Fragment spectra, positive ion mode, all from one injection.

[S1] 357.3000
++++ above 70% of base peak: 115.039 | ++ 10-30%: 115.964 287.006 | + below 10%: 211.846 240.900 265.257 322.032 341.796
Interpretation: Likely formula C21H40O4 ([M+H]+, ion C21H41O4+). Likely class: Fatty Acyls. tR 0.3 min.

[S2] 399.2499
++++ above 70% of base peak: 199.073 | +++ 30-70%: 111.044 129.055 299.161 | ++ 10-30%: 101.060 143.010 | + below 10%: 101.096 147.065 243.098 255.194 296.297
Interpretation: Fragment formulas: 299.161 C12H28O6P+, 199.073 C6H16O5P+, 143.010 C2H8O5P+. [M+H]+ of C18H39O7P. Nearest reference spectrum Tri(butoxyethyl)phosphate, CCCCOCCOP(=O)(OCCOCCCC)OCCOCCCC; the fit is partial, so an isomer is as likely. Compound class: Organic acids and derivatives > Organic phosphoric acids and derivatives. tR 0.5 min.

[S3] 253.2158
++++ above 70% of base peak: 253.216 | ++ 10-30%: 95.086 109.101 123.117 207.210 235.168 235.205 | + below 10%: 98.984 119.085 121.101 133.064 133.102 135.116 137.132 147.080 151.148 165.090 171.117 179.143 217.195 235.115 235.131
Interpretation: Ion formula C16H29O2+; adduct and structure open. tR 0.8 min.

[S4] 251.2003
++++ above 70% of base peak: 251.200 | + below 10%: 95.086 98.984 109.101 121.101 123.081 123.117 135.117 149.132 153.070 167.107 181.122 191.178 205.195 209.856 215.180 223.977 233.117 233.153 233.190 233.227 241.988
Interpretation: Peaks explained: 233.190 C16H25O+, 205.195 C15H25+, 149.132 C11H17+, 135.117 C10H15+, 121.101 C9H13+, 109.101 C8H13+. Ion formula C16H27O2+; adduct and structure open. tR 1.0 min.
Ranked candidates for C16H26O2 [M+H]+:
Sclareolide, CC1(C)CCCC2(C)C1CCC1(C)OC(=O)CC12, p=0.10
something else, p=0.90

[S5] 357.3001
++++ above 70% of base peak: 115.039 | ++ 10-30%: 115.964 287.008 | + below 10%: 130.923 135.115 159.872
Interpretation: Likely formula C21H40O4 ([M+H]+, ion C21H41O4+). Likely class: Fatty Acyls. tR 1.3 min.

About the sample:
Source: Homo sapiens
Mass spectrometer: LTQ Orbitrap Velos
Sample metadata: treatment: pandemic H1N1 influenza virus (Cal04); strain: Calu-3; method: lipidomics LC-MS/MS, positive mode, C18 column, LTQ Orbitrap Velos; extract: MPLEx chloroform/methanol, organic phase (lipids); material: cultured lung cells, lipid extract; time: 0 h
Project: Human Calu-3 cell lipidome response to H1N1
